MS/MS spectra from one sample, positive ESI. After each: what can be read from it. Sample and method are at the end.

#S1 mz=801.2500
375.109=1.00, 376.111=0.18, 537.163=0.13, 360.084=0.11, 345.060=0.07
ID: Likely formula C35H44O21 ([M+H]+, ion C35H45O21+). Likely class: Isoflavonoids. Elutes at 2.4 min.

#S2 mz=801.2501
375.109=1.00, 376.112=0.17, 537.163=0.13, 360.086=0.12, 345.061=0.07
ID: Likely formula C35H44O21 ([M+H]+, ion C35H45O21+). Likely class: Isoflavonoids. Elutes at 2.4 min.

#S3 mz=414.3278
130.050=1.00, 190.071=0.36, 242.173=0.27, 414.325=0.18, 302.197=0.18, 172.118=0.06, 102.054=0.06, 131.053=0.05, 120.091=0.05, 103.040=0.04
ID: Likely formula C23H43NO5 ([M+H]+, ion C23H44NO5+). Elutes at 4.9 min.

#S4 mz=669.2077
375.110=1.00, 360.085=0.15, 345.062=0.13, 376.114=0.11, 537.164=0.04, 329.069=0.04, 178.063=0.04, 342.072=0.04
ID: Likely formula C30H36O17 ([M+H]+, ion C30H37O17+). Likely class: Isoflavonoids. Elutes at 2.5 min.

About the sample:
Acquired on: Maxis II HD Bruker q-TOF
Study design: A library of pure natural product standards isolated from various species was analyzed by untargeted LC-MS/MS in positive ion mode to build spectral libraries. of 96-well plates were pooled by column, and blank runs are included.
Run type: standard
Project: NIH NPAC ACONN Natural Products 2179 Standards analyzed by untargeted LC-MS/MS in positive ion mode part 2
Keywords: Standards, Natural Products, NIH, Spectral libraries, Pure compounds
